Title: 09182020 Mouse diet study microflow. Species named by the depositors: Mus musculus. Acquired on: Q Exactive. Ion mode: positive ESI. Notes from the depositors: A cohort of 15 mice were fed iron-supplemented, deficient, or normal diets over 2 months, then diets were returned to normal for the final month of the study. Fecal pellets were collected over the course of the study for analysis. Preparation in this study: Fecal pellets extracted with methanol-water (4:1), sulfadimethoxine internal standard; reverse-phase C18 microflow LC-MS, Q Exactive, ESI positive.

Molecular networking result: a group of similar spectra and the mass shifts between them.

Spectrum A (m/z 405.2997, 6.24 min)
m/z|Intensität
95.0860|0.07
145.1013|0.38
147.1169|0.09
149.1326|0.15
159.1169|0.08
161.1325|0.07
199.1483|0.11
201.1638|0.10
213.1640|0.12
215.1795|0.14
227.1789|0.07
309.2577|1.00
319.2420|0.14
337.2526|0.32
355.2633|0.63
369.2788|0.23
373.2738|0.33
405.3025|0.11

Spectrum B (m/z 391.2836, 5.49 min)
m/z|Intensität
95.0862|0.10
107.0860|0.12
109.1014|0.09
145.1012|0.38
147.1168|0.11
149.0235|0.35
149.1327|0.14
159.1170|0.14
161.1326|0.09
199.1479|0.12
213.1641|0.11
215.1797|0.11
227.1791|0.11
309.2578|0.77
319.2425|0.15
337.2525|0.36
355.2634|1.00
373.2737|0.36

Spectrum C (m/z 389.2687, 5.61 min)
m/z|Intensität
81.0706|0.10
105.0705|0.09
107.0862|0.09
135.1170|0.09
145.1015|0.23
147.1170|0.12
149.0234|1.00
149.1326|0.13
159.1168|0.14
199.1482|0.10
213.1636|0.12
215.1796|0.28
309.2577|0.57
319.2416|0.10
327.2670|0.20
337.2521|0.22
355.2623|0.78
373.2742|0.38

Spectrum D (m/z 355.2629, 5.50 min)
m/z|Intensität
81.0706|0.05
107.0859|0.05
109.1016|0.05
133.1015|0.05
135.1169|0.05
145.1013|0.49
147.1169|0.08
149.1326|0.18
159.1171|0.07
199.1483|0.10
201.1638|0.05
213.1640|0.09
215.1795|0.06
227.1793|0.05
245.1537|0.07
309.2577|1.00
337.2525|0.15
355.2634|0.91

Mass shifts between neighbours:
B to A: +14.0161, +CH2
D to A: +50.0368, +CH6O2
C to B: +2.0149, +H2

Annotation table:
A: Neutral formula C25H40O4 ([M+H]+); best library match methyl (3alpha)-3-hydroxy-12-oxocholan-24-oate, SMILES COC(=O)CCC(C)C1CCC2C3CCC4CC(O)CCC4(C)C3CC(=O)C12C. Compound class: Lipids and lipid-like molecules > Steroids and steroid derivatives.
B: C24H38O4, seen as [M+H]+. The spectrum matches 12-Ketolithocholic acid, CC(CCC(=O)O)C1CCC2C3CCC4CC(O)CCC4(C)C3CC(=O)C12C (MSI level 2). Compound class: Lipids and lipid-like molecules > Steroids and steroid derivatives.
D: Composition C24H35O2+; not identified further. Class: Steroids and steroid derivatives. May be an in-source fragment.
C: Main product ions: 309.2577 C23H33+, 215.1796 C16H23+, 149.0234 C8H5O3+. Composition C24H37O4+; not identified further.
